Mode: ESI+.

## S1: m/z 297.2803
1. 81.070,33 = C6H9+
2. 83.085,45 = C6H11+
3. 85.101,17 = C6H13+
4. 93.069,15 = C7H9+
5. 95.086,34 = C7H11+
6. 97.065,25 = C6H9O+
7. 97.101,44 = C7H13+
8. 107.086,22 = C8H11+ (loss of C11H26O2)
9. 109.102,20 = C8H13+ (loss of C11H24O2)
10. 111.081,19 = C7H11O+ (loss of C12H26O)
11. 111.117,26 = C8H15+ (loss of C11H22O2)
12. 121.101,40 = C9H13+ (loss of C10H24O2)
13. 123.117,16 = C9H15+ (loss of C10H22O2)
14. 125.097,15 = C8H13O+ (loss of C11H24O)
15. 125.134,11 = C9H17+ (loss of C10H20O2)
16. 135.117,51 = C10H15+ (loss of C9H22O2)
17. 137.133,12 = C10H17+ (loss of C9H20O2)
18. 139.113,17 = C9H15O+ (loss of C10H22O)
19. 149.134,34 = C11H17+ (loss of C8H20O2)
20. 153.129,14 = C10H17O+ (loss of C9H20O)
21. 163.149,25 = C12H19+ (loss of C7H18O2)
22. 167.146,12
23. 177.165,18
24. 181.160,12
25. 191.181,10
26. 247.244,100 = C18H31+ (loss of CH6O2)
27. 248.247,22
28. 265.254,66 = C18H33O+ (loss of CH4O)
Call: The ion is C19H37O2+. Likely class: Fatty Acyls. RT = 416 s

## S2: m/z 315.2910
1. 81.070,27 = C6H9+
2. 83.085,45 = C6H11+
3. 85.101,19 = C6H13+
4. 93.070,33 = C7H9+
5. 95.086,34 = C7H11+
6. 97.065,33 = C6H9O+
7. 97.102,38 = C7H13+
8. 107.086,31 = C8H11+
9. 109.100,30
10. 111.081,23 = C7H11O+
11. 111.118,32
12. 121.102,45 = C9H13+ (loss of C10H26O3)
13. 123.117,18 = C9H15+ (loss of C10H24O3)
14. 125.097,17 = C8H13O+ (loss of C11H26O2)
15. 135.118,24 = C10H15+ (loss of C9H24O3)
16. 139.115,25
17. 149.060,19
18. 149.133,30 = C11H17+ (loss of C8H22O3)
19. 163.151,20
20. 165.164,15 = C12H21+ (loss of C7H18O3)
21. 177.166,13
22. 181.160,14
23. 191.180,13
24. 247.244,100 = C18H31+ (loss of CH8O3)
25. 248.250,18
26. 265.255,98 = C18H33O+ (loss of CH6O2)
27. 266.257,29
28. 297.281,29 = C19H37O2+ (loss of H2O)
Call: Likely formula C19H38O3 ([M+H]+, ion C19H39O3+). Likely class: Fatty Acyls. RT = 416 s

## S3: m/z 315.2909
1. 81.070,20 = C6H9+
2. 83.086,41 = C6H11+
3. 85.102,16 = C6H13+
4. 93.070,12 = C7H9+
5. 95.086,27 = C7H11+
6. 97.064,12
7. 97.102,30 = C7H13+
8. 107.087,18 = C8H11+
9. 109.101,18 = C8H13+
10. 111.081,15 = C7H11O+
11. 111.117,14 = C8H15+
12. 121.102,28 = C9H13+ (loss of C10H26O3)
13. 123.117,14 = C9H15+ (loss of C10H24O3)
14. 125.134,18 = C9H17+ (loss of C10H22O3)
15. 135.118,31 = C10H15+ (loss of C9H24O3)
16. 137.134,14 = C10H17+ (loss of C9H22O3)
17. 139.114,14
18. 149.060,29
19. 149.134,23
20. 153.129,15
21. 163.149,16 = C12H19+ (loss of C7H20O3)
22. 191.180,12
23. 247.243,94 = C18H31+ (loss of CH8O3)
24. 248.248,17
25. 265.254,100 = C18H33O+ (loss of CH6O2)
26. 266.257,15
27. 297.281,30 = C19H37O2+ (loss of H2O)
28. 298.282,15
Call: Likely formula C19H38O3 ([M+H]+, ion C19H39O3+). Likely class: Fatty Acyls. RT = 417 s

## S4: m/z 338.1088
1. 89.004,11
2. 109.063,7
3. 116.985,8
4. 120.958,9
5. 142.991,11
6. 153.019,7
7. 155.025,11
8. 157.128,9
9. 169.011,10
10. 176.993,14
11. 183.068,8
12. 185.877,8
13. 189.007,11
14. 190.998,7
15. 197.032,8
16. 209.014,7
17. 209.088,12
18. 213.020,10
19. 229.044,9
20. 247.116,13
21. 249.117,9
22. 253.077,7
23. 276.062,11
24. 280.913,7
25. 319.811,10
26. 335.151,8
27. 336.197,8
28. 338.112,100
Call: Not annotated. RT = 418 s

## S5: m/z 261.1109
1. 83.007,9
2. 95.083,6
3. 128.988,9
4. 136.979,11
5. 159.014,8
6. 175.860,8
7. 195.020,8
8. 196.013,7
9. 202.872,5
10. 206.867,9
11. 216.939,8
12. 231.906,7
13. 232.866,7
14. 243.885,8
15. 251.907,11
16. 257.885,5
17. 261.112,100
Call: Unknown. RT = 428 s

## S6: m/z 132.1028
1. 86.097,100 = C5H12N+ (loss of CH2O2)
2. 87.045,6 = C4H7O2+ (loss of C2H7N)
3. 87.095,5
4. 88.004,11
5. 89.004,5
6. 92.904,5
7. 92.935,3
8. 97.009,9
9. 98.003,2
10. 98.959,3
11. 109.019,5
12. 115.960,11
13. 121.968,3
14. 126.957,3
15. 132.102,22 = C6H14NO2+ precursor
Call: Likely formula C6H13NO2 ([M+H]+, ion C6H14NO2+). Likely class: Carboxylic acids and derivatives. RT = 429 s.
Candidates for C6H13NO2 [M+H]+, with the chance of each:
- Leucine, CC(C)CC(N)C(=O)O, p=0.13
- Isoleucine, CCC(C)C(N)C(=O)O, p=0.06
- Norleucine, CCCCC(N)C(=O)O, p=0.04
- other, p=0.77

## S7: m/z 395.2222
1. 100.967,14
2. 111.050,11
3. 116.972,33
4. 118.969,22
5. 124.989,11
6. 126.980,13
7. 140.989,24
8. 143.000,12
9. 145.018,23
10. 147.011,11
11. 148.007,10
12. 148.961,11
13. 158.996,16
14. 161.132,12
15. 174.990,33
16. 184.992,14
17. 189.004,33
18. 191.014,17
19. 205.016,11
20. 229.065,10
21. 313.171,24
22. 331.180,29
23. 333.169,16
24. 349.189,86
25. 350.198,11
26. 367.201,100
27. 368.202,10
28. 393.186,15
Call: Unknown. RT = 430 s

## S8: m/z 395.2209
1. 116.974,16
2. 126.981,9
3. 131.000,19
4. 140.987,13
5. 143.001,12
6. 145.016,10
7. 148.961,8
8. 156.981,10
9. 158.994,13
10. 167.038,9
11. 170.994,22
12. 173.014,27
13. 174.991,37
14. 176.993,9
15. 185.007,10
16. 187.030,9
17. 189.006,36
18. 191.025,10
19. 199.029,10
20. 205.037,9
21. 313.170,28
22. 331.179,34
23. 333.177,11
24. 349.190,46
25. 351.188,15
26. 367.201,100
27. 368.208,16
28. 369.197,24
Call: Unassigned. RT = 431 s

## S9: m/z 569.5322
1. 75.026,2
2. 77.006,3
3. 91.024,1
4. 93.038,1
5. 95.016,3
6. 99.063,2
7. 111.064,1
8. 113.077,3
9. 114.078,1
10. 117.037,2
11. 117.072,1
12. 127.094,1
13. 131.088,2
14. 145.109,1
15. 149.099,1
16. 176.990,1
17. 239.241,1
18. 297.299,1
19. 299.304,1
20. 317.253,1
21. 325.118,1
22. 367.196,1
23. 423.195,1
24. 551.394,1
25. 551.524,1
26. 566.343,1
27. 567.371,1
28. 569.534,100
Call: No confident match or formula. RT = 432 s

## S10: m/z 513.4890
1. 81.069,14 = C6H9+
2. 83.085,22 = C6H11+
3. 85.101,38 = C6H13+
4. 89.060,3
5. 95.085,26 = C7H11+
6. 97.102,11 = C7H13+
7. 99.116,8 = C7H15+
8. 101.060,3
9. 103.075,5 = C5H11O2+
10. 109.101,22 = C8H13+
11. 111.117,3
12. 113.131,4
13. 123.118,13 = C9H15+
14. 125.132,5
15. 127.148,3
16. 135.117,3
17. 137.134,12
18. 139.148,3
19. 163.150,3
20. 165.162,5
21. 221.234,4
22. 239.239,71 = C16H31O+
23. 240.242,8
24. 257.249,100 = C16H33O2+
25. 258.250,14
26. 275.259,30 = C16H35O3+
27. 276.259,3
28. 510.421,3
Call: The ion is C32H65O4+. Likely class: Fatty Acyls. RT = 432 s

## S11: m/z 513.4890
1. 81.071,16 = C6H9+
2. 83.086,14 = C6H11+
3. 85.102,25 = C6H13+
4. 86.105,6
5. 95.086,36 = C7H11+
6. 97.103,19
7. 99.120,8
8. 109.102,32 = C8H13+
9. 110.106,5
10. 111.118,10 = C8H15+
11. 113.128,6
12. 123.042,6
13. 123.119,14
14. 127.149,5 = C9H19+
15. 137.133,7 = C10H17+
16. 165.170,6
17. 167.146,7
18. 197.075,5
19. 221.226,8
20. 239.237,67 = C16H31O+
21. 240.240,9
22. 251.046,5
23. 257.248,100 = C16H33O2+
24. 258.252,16
25. 275.263,10
26. 276.262,11
27. 298.281,6
28. 511.423,5
Call: The ion is C32H65O4+. RT = 433 s

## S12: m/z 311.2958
1. 79.054,13 = C6H7+
2. 81.070,29 = C6H9+
3. 83.085,60 = C6H11+
4. 85.101,27 = C6H13+
5. 93.071,17 = C7H9+
6. 95.086,38 = C7H11+
7. 97.065,15 = C6H9O+
8. 97.102,33 = C7H13+
9. 107.087,14
10. 109.102,21 = C8H13+
11. 111.081,14 = C7H11O+
12. 111.118,34 = C8H15+
13. 121.102,33 = C9H13+ (loss of C11H26O2)
14. 125.097,13 = C8H13O+ (loss of C12H26O)
15. 125.133,10 = C9H17+ (loss of C11H22O2)
16. 135.118,49 = C10H15+ (loss of C10H24O2)
17. 137.136,11
18. 139.112,9 = C9H15O+ (loss of C11H24O)
19. 143.108,13
20. 149.133,29 = C11H17+ (loss of C9H22O2)
21. 163.149,18 = C12H19+ (loss of C8H20O2)
22. 165.163,11 = C12H21+ (loss of C8H18O2)
23. 177.164,10
24. 247.243,100 = C18H31+ (loss of C2H8O2)
25. 248.246,16
26. 265.254,54 = C18H33O+ (loss of C2H6O)
27. 266.257,14
28. 311.297,20 = C20H39O2+ precursor
Call: FA 18:1 ethyl ester, C20H38O2, [M+H]+ (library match). (fatty acid ester). RT = 434 s

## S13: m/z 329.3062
1. 79.054,25 = C6H7+
2. 81.070,48 = C6H9+
3. 83.085,55 = C6H11+
4. 85.101,14 = C6H13+
5. 93.071,29 = C7H9+
6. 95.086,33 = C7H11+
7. 97.064,21
8. 97.102,42 = C7H13+
9. 101.060,16 = C5H9O2+
10. 107.088,32
11. 109.104,19
12. 111.081,15 = C7H11O+
13. 111.117,41 = C8H15+
14. 121.102,49 = C9H13+
15. 123.117,18 = C9H15+
16. 125.099,15
17. 135.118,62 = C10H15+ (loss of C10H26O3)
18. 139.114,16
19. 149.134,41 = C11H17+ (loss of C9H24O3)
20. 153.131,13
21. 163.149,23 = C12H19+ (loss of C8H22O3)
22. 165.166,29
23. 177.165,25 = C13H21+ (loss of C7H20O3)
24. 247.243,100 = C18H31+ (loss of C2H10O3)
25. 248.247,20
26. 265.254,79 = C18H33O+ (loss of C2H8O2)
27. 266.258,20
28. 311.299,52
Call: Likely formula C20H40O3 ([M+H]+, ion C20H41O3+). Likely class: Fatty Acyls. RT = 434 s.
Candidates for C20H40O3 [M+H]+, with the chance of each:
- ethyl 12-hydroxyoctadecanoate, CCCCCCC(O)CCCCCCCCCCC(=O)OCC, p=0.06
- ethyl 10-hydroxyoctadecanoate, CCCCCCCCC(O)CCCCCCCCC(=O)OCC, p=0.06
- ethyl 9-hydroxyoctadecanoate, CCCCCCCCCC(O)CCCCCCCC(=O)OCC, p=0.04
- ethyl 7-hydroxyoctadecanoate, CCCCCCCCCCCC(O)CCCCCC(=O)OCC, p=0.03
- other, p=0.81

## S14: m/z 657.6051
1. 83.084,6
2. 95.088,6
3. 97.101,12 = C7H13+
4. 107.092,4
5. 109.100,4
6. 111.116,3
7. 121.101,4
8. 122.109,3
9. 135.117,7 = C10H15+
10. 137.133,5 = C10H17+
11. 151.151,5
12. 153.128,6 = C10H17O+
13. 163.150,3
14. 185.150,5
15. 191.183,3
16. 202.008,2
17. 247.246,25
18. 248.244,5
19. 265.253,18 = C18H33O+
20. 266.256,4
21. 311.297,100 = C20H39O2+
22. 312.297,17
23. 399.242,3
24. 563.397,3
25. 590.262,2
26. 654.394,7
27. 654.843,3
28. 655.405,3
Call: The ion is C40H81O6+. This ion alone may not settle the call. RT = 436 s

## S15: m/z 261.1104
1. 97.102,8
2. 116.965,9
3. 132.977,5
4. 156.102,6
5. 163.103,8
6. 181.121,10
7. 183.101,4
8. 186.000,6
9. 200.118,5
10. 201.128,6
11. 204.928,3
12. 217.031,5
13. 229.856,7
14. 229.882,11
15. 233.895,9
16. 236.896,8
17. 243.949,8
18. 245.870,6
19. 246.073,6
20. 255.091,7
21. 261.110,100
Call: Unassigned. RT = 438 s

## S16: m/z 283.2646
1. 81.070,64 = C6H9+
2. 83.085,76 = C6H11+
3. 85.102,69 = C6H13+ (loss of C12H22O2)
4. 95.086,37 = C7H11+ (loss of C11H24O2)
5. 97.064,33 = C6H9O+ (loss of C12H26O)
6. 97.102,67 = C7H13+ (loss of C11H22O2)
7. 99.117,25 = C7H15+ (loss of C11H20O2)
8. 107.086,32 = C8H11+ (loss of C10H24O2)
9. 109.102,44 = C8H13+ (loss of C10H22O2)
10. 111.080,45 = C7H11O+ (loss of C11H24O)
11. 111.117,62 = C8H15+ (loss of C10H20O2)
12. 115.078,27
13. 121.103,68
14. 125.096,67 = C8H13O+ (loss of C10H22O)
15. 135.118,68 = C10H15+ (loss of C8H20O2)
16. 139.113,27 = C9H15O+ (loss of C9H20O)
17. 149.135,52
18. 153.128,54 = C10H17O+ (loss of C8H18O)
19. 163.148,46
20. 167.144,46 = C11H19O+ (loss of C7H16O)
21. 177.164,38
22. 181.159,28 = C12H21O+ (loss of C6H14O)
23. 191.182,55
24. 195.175,33 = C13H23O+ (loss of C5H12O)
25. 205.195,27 = C15H25+ (loss of C3H10O2)
26. 247.245,97
27. 248.248,27
28. 265.253,100 = C18H33O+ (loss of H2O)
Call: The ion is C18H35O2+. May be an in-source fragment. RT = 439 s

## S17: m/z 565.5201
1. 79.053,6
2. 81.070,14 = C6H9+
3. 83.085,24
4. 85.100,11
5. 93.071,6 = C7H9+
6. 95.086,23 = C7H11+
7. 97.066,8
8. 97.101,19 = C7H13+
9. 107.086,6 = C8H11+
10. 109.102,13 = C8H13+
11. 111.082,7 = C7H11O+
12. 111.117,9 = C8H15+
13. 121.102,16 = C9H13+
14. 125.098,6
15. 135.118,18 = C10H15+
16. 137.135,6
17. 139.112,6 = C9H15O+
18. 149.134,11
19. 153.131,8
20. 163.151,10
21. 177.166,7
22. 227.202,7 = C14H27O2+
23. 247.243,26 = C18H31+
24. 265.254,100 = C18H33O+
25. 266.258,21
26. 283.265,21 = C18H35O2+
27. 529.499,11 = C36H65O2+ (loss of 2 H2O)
28. 547.507,9
Call: The ion is C36H69O4+. Likely class: Fatty Acyls. RT = 439 s

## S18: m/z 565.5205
1. 81.070,14 = C6H9+
2. 83.086,18 = C6H11+
3. 85.101,9 = C6H13+
4. 95.085,16 = C7H11+
5. 97.064,5 = C6H9O+
6. 97.101,13 = C7H13+
7. 107.086,5 = C8H11+
8. 109.101,7 = C8H13+
9. 121.102,11 = C9H13+
10. 125.098,6
11. 135.118,16 = C10H15+
12. 139.112,7 = C9H15O+
13. 149.133,10 = C11H17+
14. 153.129,6 = C10H17O+
15. 163.149,7 = C12H19+
16. 167.143,5 = C11H19O+
17. 171.138,5 = C10H19O2+
18. 181.159,6 = C12H21O+
19. 185.157,5
20. 191.179,5
21. 247.244,29 = C18H31+
22. 248.247,7
23. 265.255,100 = C18H33O+
24. 266.258,19
25. 283.265,15 = C18H35O2+
26. 529.501,13 = C36H65O2+ (loss of 2 H2O)
27. 530.500,7
28. 547.515,8
Call: The ion is C36H69O4+. Likely class: Fatty Acyls. RT = 440 s

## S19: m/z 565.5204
1. 81.070,9 = C6H9+
2. 83.085,11 = C6H11+
3. 85.101,7 = C6H13+
4. 95.086,12 = C7H11+
5. 97.101,11 = C7H13+
6. 109.101,7 = C8H13+
7. 111.081,6 = C7H11O+
8. 111.117,6 = C8H15+
9. 121.102,8 = C9H13+
10. 125.133,6 = C9H17+
11. 135.118,13 = C10H15+
12. 139.113,7 = C9H15O+
13. 143.107,6 = C8H15O2+
14. 149.133,9 = C11H17+
15. 153.128,8 = C10H17O+
16. 157.122,6 = C9H17O2+
17. 163.150,6
18. 167.145,7
19. 181.161,6
20. 185.155,6 = C11H21O2+
21. 199.171,7
22. 247.244,33 = C18H31+
23. 248.249,6
24. 265.254,100 = C18H33O+
25. 266.259,19
26. 283.266,20
27. 529.500,17 = C36H65O2+ (loss of 2 H2O)
28. 547.513,6
Call: The ion is C36H69O4+. RT = 441 s

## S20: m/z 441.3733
1. 81.069,3 = C6H9+
2. 107.085,4 = C8H11+
3. 109.102,4 = C8H13+
4. 123.045,3 = C7H7O2+
5. 123.118,7 = C9H15+
6. 128.060,2
7. 133.104,4
8. 135.078,2
9. 135.118,9 = C10H15+
10. 137.132,2 = C10H17+
11. 145.104,2
12. 147.118,3
13. 149.096,12 = C10H13O+
14. 149.132,2 = C11H17+
15. 151.152,2
16. 159.110,3
17. 161.132,3
18. 162.912,3
19. 163.116,3
20. 189.167,3
21. 193.075,3
22. 232.788,2
23. 233.194,2
24. 235.173,3
25. 288.246,3 = C20H32O+•
26. 400.789,2
27. 439.325,3
28. 441.375,100 = C30H49O2+ precursor
Call: The ion is C30H49O2+. RT = 466 s.
Candidates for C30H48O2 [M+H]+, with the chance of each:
- 11-oxo-alpha-amyrin, CC1CCC2(C)CCC3(C)C(=CC(=O)C4C5(C)CCC(O)C(C)(C)C5CCC43C)C2C1C, p=0.15
- other, p=0.85

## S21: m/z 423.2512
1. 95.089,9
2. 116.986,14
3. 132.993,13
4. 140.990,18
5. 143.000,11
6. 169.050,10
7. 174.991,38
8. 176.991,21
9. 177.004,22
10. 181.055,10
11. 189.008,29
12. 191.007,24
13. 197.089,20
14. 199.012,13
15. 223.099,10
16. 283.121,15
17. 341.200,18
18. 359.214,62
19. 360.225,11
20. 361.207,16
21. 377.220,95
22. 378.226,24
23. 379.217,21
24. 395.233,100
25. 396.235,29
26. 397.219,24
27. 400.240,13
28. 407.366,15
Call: No confident match or formula. RT = 471 s

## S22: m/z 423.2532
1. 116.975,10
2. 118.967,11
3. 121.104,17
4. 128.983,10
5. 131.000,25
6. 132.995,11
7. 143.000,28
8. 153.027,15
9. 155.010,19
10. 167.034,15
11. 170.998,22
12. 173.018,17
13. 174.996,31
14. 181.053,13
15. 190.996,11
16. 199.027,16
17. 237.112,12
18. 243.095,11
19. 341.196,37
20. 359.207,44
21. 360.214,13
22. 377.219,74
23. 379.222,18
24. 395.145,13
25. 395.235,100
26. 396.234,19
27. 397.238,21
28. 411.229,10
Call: Not annotated. RT = 472 s

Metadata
Sample origin: Homo sapiens
Acquired on: maXis
Sample: material: stool; clinical group: rotavirus vaccine responder; extract: ethanol extraction; recent antibiotic use: <1 month
Dataset: CMI - UVA Fecal Metabolomics 10.11.2018
Keywords: CMI, GNPS, Fecal, Metabolomics
